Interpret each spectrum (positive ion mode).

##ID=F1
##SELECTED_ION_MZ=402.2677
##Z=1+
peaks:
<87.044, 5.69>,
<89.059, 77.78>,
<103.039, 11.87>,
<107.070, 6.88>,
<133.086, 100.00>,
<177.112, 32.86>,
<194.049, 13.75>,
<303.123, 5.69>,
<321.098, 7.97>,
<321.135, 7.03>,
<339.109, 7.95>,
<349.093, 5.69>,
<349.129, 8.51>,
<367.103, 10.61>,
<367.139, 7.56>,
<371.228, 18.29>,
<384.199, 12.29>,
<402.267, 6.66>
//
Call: Ion C17H40NO9+, likely [M+NH4]+ of C17H36O9; structure open. (p = 0.95). Retention 248 s.
Fragment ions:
87.044 C4H7O2+
89.059 C4H9O2+
103.039 C4H7O3+
107.070 C4H11O3+
133.086 C6H13O3+
177.112 C8H17O4+
371.228 C16H35O9+ (CH5N lost)
402.267 precursor

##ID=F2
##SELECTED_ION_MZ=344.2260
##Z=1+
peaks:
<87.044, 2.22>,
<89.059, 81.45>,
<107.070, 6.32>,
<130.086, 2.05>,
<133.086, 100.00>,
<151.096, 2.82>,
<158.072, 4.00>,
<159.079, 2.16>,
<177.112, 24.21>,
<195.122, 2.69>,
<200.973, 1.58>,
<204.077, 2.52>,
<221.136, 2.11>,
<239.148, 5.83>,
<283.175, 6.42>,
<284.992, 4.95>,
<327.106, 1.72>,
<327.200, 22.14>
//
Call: Best structure, with high confidence: heptaethylene glycol, OCCOCCOCCOCCOCCOCCOCCO (C14H30O8, [M+NH4]+). (p = 0.95). Retention 242 s.
Ranked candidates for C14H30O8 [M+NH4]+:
heptaethylene glycol, OCCOCCOCCOCCOCCOCCOCCO: 0.95
something else: 0.05
Fragment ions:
89.059 C4H9O2+ from *CCOCCO
107.070 C4H11O3+ from *OCCOCCO
133.086 C6H13O3+ from *CCOCCOCCO
177.112 C8H17O4+ from *CCOCCOCCOCCO
239.148 C10H23O6+ from *OCCOCCOCCOCCOCCO
283.175 C12H27O7+ from *OCCOCCOCCOCCOCCOCCO
327.200 C14H31O8+ (NH3 lost)

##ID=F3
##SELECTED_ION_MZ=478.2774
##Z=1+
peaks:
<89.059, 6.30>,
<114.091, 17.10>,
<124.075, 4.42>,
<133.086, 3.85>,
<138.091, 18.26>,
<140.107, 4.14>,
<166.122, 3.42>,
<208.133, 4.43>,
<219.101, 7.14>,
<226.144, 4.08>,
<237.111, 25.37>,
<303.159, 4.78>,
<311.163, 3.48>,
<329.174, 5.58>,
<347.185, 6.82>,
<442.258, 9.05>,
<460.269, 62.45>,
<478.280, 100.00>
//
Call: The ion is C26H40NO7+. (p = 0.99). Retention 305 s.
Fragment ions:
114.091 C6H12NO+
124.075 C7H10NO+
138.091 C8H12NO+
140.107 C8H14NO+
166.122 C10H16NO+
208.133 C12H18NO2+
219.101 C13H15O3+
226.144 C12H20NO3+
237.111 C13H17O4+
303.159 C18H23O4+
329.174 C20H25O4+
347.185 C20H27O5+
442.258 C26H36NO5+ (2 H2O lost)
460.269 C26H38NO6+ (H2O lost)
478.280 precursor

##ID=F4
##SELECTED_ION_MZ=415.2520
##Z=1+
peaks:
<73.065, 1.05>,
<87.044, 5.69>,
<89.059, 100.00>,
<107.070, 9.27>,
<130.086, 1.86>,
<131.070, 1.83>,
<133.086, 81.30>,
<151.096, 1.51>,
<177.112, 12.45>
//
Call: Best structure, with high confidence: Nonaethylene glycol, OCCOCCOCCOCCOCCOCCOCCOCCOCCO (C18H38O10, [M+H]+). (p = 0.92). Retention 286 s.
Ranked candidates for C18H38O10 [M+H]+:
Nonaethylene glycol, OCCOCCOCCOCCOCCOCCOCCOCCOCCO: 0.92
something else: 0.08
Fragment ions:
87.044 C4H7O2+
89.059 C4H9O2+ from *CCOCCO
107.070 C4H11O3+ from *OCCOCCO
133.086 C6H13O3+ from *CCOCCOCCO
177.112 C8H17O4+ from *CCOCCOCCOCCO

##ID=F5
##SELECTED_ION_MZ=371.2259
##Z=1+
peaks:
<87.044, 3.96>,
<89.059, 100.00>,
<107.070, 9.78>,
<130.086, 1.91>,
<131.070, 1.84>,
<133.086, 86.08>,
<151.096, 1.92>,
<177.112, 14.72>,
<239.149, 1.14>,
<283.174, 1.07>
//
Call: The ion is C16H35O9+. (p = 0.99). Retention 248 s.
Fragment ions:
89.059 C4H9O2+
107.070 C4H11O3+
133.086 C6H13O3+
177.112 C8H17O4+

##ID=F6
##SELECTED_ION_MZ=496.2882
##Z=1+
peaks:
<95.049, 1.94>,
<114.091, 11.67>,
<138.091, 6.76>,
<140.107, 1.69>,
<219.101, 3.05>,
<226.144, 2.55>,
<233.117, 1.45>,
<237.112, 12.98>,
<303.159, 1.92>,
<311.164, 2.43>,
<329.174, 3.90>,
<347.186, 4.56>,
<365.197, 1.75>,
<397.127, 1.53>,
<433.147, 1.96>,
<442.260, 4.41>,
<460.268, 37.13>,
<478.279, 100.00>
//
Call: The ion is C26H42NO8+. (p = 0.99). Retention 303 s.
Fragment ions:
114.091 C6H12NO+
138.091 C8H12NO+
237.112 C13H17O4+
347.186 C20H27O5+
460.268 C26H38NO6+ (2 H2O lost)
478.279 C26H40NO7+ (H2O lost)

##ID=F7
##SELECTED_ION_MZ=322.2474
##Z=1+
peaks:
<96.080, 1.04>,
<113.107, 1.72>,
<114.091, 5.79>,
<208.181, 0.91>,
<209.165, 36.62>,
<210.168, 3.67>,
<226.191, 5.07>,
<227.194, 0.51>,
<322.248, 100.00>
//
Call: Tentative composition C18H32N3O2+. (p = 0.83). Retention 257 s.
Fragment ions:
113.107 C6H13N2+
114.091 C6H12NO+
209.165 C12H21N2O+
226.191 C12H24N3O+ (C6H8O lost)
322.248 precursor

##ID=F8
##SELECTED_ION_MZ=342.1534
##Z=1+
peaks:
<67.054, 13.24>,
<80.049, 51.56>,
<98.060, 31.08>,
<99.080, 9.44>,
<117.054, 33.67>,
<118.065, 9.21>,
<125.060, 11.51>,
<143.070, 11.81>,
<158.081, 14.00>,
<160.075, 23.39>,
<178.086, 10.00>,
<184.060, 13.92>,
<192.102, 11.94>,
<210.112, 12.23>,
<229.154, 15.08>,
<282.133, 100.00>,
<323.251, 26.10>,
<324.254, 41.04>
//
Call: The ion is C16H24NO7+. (p = 0.99). Retention 291 s.
Fragment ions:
67.054 C5H7+
80.049 C5H6N+
98.060 C5H8NO+
99.080 C6H11O+
117.054 C5H9O3+
118.065 C8H8N+
125.060 C7H9O2+
143.070 C7H11O3+
158.081 C7H12NO3+
160.075 C10H10NO+
178.086 C10H12NO2+
184.060 C8H10NO4+
192.102 C11H14NO2+
210.112 C11H16NO3+
282.133 C14H20NO5+ (C2H4O2 lost)

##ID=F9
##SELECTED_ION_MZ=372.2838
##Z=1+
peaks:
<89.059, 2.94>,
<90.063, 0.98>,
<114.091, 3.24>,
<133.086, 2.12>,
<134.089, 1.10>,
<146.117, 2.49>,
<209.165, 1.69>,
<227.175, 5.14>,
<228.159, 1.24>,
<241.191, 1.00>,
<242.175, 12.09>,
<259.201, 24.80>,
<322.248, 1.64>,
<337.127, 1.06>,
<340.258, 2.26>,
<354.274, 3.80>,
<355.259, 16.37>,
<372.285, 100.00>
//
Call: Ion C19H38N3O4+, likely [M+H]+ of C19H37N3O4; structure open. (p = 0.98). Retention 283 s.
Ranked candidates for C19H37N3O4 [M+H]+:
COC(=O)CCCCCNC(=O)CCCCCNC(=O)CCCCCN (in silico): 0.21
something else: 0.79
Fragment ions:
114.091 C6H12NO+
146.117 C7H16NO2+
209.165 C12H21N2O+
227.175 C12H23N2O2+
228.159 C12H22NO3+
241.191 C13H25N2O2+
242.175 C13H24NO3+
259.201 C13H27N2O3+
322.248 C18H32N3O2+ (CH6O2 lost)
340.258 C18H34N3O3+ (CH4O lost)
354.274 C19H36N3O3+ (H2O lost)
355.259 C19H35N2O4+ (NH3 lost)
372.285 precursor

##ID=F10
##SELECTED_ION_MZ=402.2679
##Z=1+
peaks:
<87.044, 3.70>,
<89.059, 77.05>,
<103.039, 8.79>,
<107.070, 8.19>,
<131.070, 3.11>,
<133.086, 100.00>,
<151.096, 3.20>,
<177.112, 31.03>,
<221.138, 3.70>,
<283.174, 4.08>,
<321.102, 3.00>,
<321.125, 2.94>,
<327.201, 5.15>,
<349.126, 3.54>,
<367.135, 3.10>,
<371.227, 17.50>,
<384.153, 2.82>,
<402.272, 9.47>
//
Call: Ion C17H40NO9+, likely [M+NH4]+ of C17H36O9; structure open. (p = 0.96). Retention 275 s.
Fragment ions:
89.059 C4H9O2+
103.039 C4H7O3+
107.070 C4H11O3+
133.086 C6H13O3+
177.112 C8H17O4+
283.174 C12H27O7+
327.201 C14H31O8+ (C3H9NO lost)
371.227 C16H35O9+ (CH5N lost)
402.272 precursor

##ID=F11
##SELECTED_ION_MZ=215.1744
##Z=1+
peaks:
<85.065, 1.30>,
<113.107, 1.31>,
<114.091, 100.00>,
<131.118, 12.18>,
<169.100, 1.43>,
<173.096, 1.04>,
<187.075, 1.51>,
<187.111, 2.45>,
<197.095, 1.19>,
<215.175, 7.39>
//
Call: Ion C11H23N2O2+, likely [M+H]+ of C11H22N2O2; structure open. (p = 0.98). Retention 290 s.
Ranked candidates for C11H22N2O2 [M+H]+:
6-(pentanoylamino)hexanamide, CCCCC(=O)NCCCCCC(N)=O: 0.43
something else: 0.57
Fragment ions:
114.091 C6H12NO+
131.118 C6H15N2O+ (C5H8O lost)
215.175 precursor

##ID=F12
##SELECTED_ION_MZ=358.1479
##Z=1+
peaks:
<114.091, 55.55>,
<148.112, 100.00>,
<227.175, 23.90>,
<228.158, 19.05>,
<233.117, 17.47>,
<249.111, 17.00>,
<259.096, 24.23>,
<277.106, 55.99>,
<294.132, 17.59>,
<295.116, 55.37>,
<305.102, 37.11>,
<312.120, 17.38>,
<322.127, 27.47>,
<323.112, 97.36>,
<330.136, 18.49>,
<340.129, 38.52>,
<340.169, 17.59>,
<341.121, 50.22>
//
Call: The ion is C16H24NO8+. (p = 0.95). Retention 254 s.
Fragment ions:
228.158 C12H22NO3+
233.117 C14H17O3+
259.096 C15H15O4+ (CH9NO4 lost)
277.106 C15H17O5+ (CH7NO3 lost)
294.132 C15H20NO5+ (CH2O2 + H2O lost)
305.102 C16H17O6+ (2 H2O + NH3 lost)
312.120 C15H20O7+•
322.127 C16H20NO6+ (2 H2O lost)
323.112 C16H19O7+ (H2O + NH3 lost)

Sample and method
Source given for the study: environmental samples
Mass spectrometer: LTQ Orbitrap Elite
Study design: Bulk seawater dissolved organic matter from a diatom bloom time series (SeaScape2019 Bloom 1+2) was profiled by non-targeted metabolomics. Samples were collected on successive days, with blanks and QC runs.
Material: bulk seawater dissolved organic matter
Extract: solid phase extraction, PPL 200 mg
Study: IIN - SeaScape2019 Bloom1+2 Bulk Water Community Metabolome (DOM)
